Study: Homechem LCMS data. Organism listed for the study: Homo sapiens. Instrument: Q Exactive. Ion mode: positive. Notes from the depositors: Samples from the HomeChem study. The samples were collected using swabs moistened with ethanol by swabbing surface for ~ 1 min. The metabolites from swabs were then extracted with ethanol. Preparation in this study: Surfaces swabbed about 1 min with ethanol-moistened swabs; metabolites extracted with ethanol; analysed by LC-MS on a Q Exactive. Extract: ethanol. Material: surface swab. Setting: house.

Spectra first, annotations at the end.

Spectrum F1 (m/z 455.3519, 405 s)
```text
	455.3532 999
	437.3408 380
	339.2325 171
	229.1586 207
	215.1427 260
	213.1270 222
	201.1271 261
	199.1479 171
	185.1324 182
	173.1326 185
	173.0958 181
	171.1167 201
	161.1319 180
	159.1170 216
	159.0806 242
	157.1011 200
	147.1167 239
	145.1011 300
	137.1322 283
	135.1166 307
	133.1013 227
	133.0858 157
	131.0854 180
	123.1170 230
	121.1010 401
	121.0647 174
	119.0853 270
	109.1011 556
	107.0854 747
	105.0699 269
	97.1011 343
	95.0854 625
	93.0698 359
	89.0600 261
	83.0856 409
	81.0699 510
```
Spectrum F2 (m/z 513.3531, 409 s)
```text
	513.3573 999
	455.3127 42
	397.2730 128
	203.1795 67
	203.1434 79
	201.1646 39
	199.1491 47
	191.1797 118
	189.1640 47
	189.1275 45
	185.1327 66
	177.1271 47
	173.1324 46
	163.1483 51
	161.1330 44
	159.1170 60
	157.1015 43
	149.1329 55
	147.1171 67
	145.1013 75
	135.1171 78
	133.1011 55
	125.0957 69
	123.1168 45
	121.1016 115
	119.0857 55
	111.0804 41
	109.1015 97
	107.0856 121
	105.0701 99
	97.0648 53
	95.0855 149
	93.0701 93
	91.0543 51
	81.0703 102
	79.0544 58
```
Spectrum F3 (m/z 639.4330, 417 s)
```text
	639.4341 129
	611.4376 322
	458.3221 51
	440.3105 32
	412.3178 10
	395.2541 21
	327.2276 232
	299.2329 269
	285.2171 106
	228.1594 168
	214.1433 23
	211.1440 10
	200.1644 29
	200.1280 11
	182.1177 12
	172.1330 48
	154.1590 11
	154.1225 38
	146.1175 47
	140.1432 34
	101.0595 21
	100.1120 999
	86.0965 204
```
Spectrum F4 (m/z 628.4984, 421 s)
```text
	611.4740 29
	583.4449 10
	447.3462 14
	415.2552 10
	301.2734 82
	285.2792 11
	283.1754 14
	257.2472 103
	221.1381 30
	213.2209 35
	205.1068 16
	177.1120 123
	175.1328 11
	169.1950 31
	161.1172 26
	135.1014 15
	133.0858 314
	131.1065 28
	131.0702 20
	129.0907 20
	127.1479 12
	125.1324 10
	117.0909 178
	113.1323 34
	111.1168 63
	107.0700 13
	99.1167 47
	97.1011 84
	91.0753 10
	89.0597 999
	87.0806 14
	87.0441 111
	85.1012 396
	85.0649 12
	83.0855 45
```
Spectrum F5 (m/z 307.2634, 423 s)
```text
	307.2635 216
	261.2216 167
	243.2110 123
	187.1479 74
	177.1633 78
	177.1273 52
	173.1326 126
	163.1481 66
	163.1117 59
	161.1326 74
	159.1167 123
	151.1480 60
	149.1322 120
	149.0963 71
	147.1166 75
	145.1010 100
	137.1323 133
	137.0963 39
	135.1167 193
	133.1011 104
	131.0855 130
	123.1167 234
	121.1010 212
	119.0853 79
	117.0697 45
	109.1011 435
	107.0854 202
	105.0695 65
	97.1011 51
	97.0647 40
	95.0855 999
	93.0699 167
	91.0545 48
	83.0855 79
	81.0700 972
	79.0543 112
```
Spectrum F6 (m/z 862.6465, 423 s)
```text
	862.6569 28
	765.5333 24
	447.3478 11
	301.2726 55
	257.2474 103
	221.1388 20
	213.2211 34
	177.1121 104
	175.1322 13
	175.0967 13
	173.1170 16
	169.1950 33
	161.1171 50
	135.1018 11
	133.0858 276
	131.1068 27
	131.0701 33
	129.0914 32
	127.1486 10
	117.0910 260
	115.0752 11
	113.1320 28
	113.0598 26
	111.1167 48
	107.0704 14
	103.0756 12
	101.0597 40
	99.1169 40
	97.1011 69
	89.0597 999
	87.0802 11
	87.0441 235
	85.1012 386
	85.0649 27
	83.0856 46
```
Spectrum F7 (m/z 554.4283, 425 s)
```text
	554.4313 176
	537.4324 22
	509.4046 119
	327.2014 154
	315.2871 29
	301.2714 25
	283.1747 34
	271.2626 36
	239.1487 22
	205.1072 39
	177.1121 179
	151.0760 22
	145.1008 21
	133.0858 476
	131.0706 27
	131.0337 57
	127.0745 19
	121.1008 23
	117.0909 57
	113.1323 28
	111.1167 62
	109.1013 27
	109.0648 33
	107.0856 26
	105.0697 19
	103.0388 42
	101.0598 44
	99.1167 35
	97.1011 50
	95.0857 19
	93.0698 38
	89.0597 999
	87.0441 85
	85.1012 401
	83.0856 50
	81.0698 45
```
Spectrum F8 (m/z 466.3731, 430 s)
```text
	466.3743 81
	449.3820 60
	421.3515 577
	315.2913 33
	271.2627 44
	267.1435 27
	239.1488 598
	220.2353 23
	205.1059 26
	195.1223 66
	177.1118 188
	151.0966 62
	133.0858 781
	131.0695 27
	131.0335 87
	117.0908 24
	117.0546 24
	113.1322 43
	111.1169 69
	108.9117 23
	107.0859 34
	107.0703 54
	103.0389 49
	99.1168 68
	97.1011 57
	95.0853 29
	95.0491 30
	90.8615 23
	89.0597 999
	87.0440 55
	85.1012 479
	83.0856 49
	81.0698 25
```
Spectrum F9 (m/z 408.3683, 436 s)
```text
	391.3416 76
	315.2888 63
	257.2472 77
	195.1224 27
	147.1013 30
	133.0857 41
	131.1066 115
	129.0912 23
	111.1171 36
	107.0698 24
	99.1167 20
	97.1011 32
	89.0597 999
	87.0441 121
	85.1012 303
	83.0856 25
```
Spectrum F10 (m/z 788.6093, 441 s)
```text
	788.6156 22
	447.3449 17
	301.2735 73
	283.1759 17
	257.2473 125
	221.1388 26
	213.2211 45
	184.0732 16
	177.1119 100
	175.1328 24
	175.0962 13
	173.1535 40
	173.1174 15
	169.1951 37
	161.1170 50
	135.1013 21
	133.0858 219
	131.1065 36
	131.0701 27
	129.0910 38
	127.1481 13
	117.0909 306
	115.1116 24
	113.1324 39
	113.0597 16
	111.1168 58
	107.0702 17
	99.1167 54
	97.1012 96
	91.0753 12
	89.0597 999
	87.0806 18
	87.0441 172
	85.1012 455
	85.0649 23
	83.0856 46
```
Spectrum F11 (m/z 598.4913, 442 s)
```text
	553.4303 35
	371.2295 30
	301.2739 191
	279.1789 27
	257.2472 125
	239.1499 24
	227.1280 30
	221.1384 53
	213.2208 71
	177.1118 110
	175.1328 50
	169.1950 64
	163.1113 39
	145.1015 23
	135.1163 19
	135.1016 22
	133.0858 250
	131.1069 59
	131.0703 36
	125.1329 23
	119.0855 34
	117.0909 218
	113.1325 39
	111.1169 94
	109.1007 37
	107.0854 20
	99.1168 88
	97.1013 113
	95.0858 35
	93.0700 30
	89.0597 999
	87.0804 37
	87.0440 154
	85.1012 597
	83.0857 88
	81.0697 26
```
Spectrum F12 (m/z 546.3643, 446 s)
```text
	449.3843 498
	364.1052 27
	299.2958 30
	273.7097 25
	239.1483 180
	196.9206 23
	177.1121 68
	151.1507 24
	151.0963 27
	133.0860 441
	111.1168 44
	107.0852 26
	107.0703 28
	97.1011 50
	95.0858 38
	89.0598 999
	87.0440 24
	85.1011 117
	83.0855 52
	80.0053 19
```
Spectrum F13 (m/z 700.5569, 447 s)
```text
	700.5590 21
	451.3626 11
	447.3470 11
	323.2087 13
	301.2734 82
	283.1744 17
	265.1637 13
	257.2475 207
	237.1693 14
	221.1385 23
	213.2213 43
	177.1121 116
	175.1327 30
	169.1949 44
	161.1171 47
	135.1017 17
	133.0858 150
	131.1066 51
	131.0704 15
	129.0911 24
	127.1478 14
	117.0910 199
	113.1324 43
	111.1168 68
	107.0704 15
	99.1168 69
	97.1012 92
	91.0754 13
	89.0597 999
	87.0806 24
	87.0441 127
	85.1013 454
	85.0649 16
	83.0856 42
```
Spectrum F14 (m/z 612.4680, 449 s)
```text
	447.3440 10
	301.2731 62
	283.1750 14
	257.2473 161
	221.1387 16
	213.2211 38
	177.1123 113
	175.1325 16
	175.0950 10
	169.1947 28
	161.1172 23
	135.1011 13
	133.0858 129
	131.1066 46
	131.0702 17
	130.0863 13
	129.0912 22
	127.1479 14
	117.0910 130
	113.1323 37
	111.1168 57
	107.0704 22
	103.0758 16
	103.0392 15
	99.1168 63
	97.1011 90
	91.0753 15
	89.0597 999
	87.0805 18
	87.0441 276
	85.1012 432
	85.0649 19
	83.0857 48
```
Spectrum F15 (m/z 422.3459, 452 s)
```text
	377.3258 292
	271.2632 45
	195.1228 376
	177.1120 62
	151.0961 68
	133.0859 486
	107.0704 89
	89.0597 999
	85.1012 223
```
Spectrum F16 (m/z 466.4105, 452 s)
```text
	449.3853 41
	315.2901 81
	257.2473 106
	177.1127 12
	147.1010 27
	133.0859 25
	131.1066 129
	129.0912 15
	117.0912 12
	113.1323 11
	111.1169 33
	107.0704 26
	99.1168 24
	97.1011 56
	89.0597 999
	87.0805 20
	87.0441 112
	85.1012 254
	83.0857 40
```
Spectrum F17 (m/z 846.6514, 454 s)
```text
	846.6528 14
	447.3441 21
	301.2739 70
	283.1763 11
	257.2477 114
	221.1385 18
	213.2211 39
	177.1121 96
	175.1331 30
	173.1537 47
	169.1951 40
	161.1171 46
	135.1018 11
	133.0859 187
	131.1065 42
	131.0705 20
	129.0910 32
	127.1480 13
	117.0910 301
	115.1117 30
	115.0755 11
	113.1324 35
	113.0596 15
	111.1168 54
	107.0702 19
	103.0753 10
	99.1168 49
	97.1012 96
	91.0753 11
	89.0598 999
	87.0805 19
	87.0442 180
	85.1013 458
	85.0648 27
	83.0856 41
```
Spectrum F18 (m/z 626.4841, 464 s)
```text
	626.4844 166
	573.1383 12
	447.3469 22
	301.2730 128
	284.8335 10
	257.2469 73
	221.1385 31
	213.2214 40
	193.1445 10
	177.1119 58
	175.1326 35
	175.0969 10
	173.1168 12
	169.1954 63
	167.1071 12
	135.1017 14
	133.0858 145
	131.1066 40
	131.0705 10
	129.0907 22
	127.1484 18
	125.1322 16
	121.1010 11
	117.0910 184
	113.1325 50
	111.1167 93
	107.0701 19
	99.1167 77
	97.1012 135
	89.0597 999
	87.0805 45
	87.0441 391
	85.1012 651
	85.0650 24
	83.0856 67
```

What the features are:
F1 (455.3519): Main product ions: 109.1011 C8H13+, 107.0854 C8H11+, 95.0854 C7H11+, 81.0699 C6H9+. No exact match. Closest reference: Ergosterol peroxide, CC(C)C(C)C=CC(C)C1CCC2C1(C)CCC1C23C=CC2(CC(O)CCC12C)OO3 ([M+H]+ 429.3363), shifted by +26.0157 (+C2H2). Ion C30H47O3+, neutral C30H46O3. The scaffold is a hypothesis.
F2 (513.3531): Ion C30H50NaO5+, likely [M+Na]+ of C30H50O5; structure open.
F3 (639.4330): Ion C33H59N4O8+, likely [M+H]+ of C33H58N4O8; structure open. Class: Peptidomimetics.
Candidates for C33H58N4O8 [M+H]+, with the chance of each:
Sporidesmolide-I, CC(C)CC1N=C(O)C(C(C)C)N=C(O)C(C(C)C)OC(=O)C(CC(C)C)N(C)C(=O)C(C(C)C)N=C(O)C(C(C)C)OC1=O: 30%
CC(C)CC1NC(=O)C(C(C)C)NC(=O)CC(C)COC(=O)C(CC(C)C)N(C)C(=O)C(C(C)C)NC(=O)C(C(C)C)OC1=O: 15%
other: 55%
F4 (628.4984): Main product ions: 133.0858 C6H13O3+, 117.0909 C6H13O2+, 89.0597 C4H9O2+, 85.1012 C6H13+. Composition C32H70NO10+; not identified further. (p = 0.92)
F5 (307.2634): Composition C20H35O2+; not identified further. May be an in-source fragment.
F6 (862.6465): Fragments: 133.0858 C6H13O3+, 89.0597 C4H9O2+, 85.1012 C6H13+. Ion C43H92NO15+, likely [M+NH4]+ of C43H88O15; structure open. Class: Organooxygen compounds. (p = 0.93).
Candidates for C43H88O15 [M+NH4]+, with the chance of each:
CCCCCCCCCCCCCCCOCCOCCOCCOCCOCCOCCOCCOCCOCCOCCOCCOCCOCCOCCO: 30%
other: 70%
F7 (554.4283): Ion C28H60NO9+, likely [M+NH4]+ of C28H56O9; structure open. Class: Carboxylic acids and derivatives.
Candidates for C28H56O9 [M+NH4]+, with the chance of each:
CCCCCCCCCCCCCOCCOCCOCCOCCOCCOCCOCCOC=O (in silico): 14%
other: 86%
F8 (466.3731): Ion C24H52NO7+, likely [M+NH4]+ of C24H48O7; structure open. Class: Carboxylic acids and derivatives.
F9 (408.3683): Ion C22H50NO5+, likely [M+NH4]+ of C22H46O5; structure open. Class: Organooxygen compounds. (p = 0.99).
Candidates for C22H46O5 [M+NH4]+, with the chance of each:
CCCCCCCCCCCCOCCOCCOCC(C)OCC(C)O (in silico): 5%
2-[2-[2-(2-tetradecoxyethoxy)ethoxy]ethoxy]ethanol, CCCCCCCCCCCCCCOCCOCCOCCOCCO: 5%
other: 90%
F10 (788.6093): Ion C40H86NO13+, likely [M+NH4]+ of C40H82O13; structure open. Class: Organooxygen compounds.
F11 (598.4913): Fragment formulas: 301.2739 C18H37O3+, 257.2472 C16H33O2+, 117.0909 C6H13O2+, 97.1013 C7H13+, 87.0440 C4H7O2+, 85.1012 C6H13+. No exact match. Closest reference: Polidocanol, CCCCCCCCCCCCOCCOCCOCCOCCOCCOCCOCCOCCOCCO ([M+NH4]+ 600.4681), shifted by -1.9793 (+CH2 -O). Likely C31H64O9, observed as [M+NH4]+. The scaffold is a hypothesis.
F12 (546.3643): Ion C25H56NO9S+, likely [M+NH4]+ of C25H52O9S; structure open. Class: Organic sulfuric acids and derivatives.
Candidates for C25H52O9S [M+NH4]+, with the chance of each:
CCCCCCCCCCCCCCCOCCOCCOCCOCCOCCOS(=O)(=O)O: 47%
other: 53%
F13 (700.5569): Ion C36H78NO11+, likely [M+NH4]+ of C36H74O11; structure open. Class: Organooxygen compounds. (p = 0.93).
Candidates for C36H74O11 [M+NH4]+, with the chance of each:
CCCCCCCCCCCCCCCCOCCOCCOCCOCCOCCOCCOCCOCCOCCOCCO: 50%
other: 50%
F14 (612.4680): Level 3: related to the [M+NH4]+ ion of Polidocanol, CCCCCCCCCCCCOCCOCCOCCOCCOCCOCCOCCOCCOCCO, with +C (+12.0000 Da). Formula C31H62O10, [M+NH4]+. Treat the relationship as a lead only.
F15 (422.3459): Ion C22H48NO6+, likely [M+NH4]+ of C22H44O6; structure open. Class: Carboxylic acids and derivatives.
Candidates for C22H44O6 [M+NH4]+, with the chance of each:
CCCCCCCCCCCCCOCCOCCOCCOCCOC=O (in silico): 12%
other: 88%
F16 (466.4105): Ion C25H56NO6+, likely [M+NH4]+ of C25H52O6; structure open.
Candidates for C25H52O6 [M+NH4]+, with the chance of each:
CCCCCCCCCCCCOCCOCCOCC(C)OCC(C)OCC(C)O (in silico): 11%
CCCCCCCCCCCCOCC(C)OCC(C)OCC(C)OCCOCCO: 6%
other: 83%
F17 (846.6514): Ion C43H92NO14+, likely [M+NH4]+ of C43H88O14; structure open. Class: Organooxygen compounds. (p = 0.92)
F18 (626.4841): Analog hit: Polidocanol | CCCCCCCCCCCCOCCOCCOCCOCCOCCOCCOCCOCCOCCO | [M+NH4]+ | delta +26.0157 | +C2H2. Likely C32H64O10, observed as [M+NH4]+. Treat the relationship as a lead only.
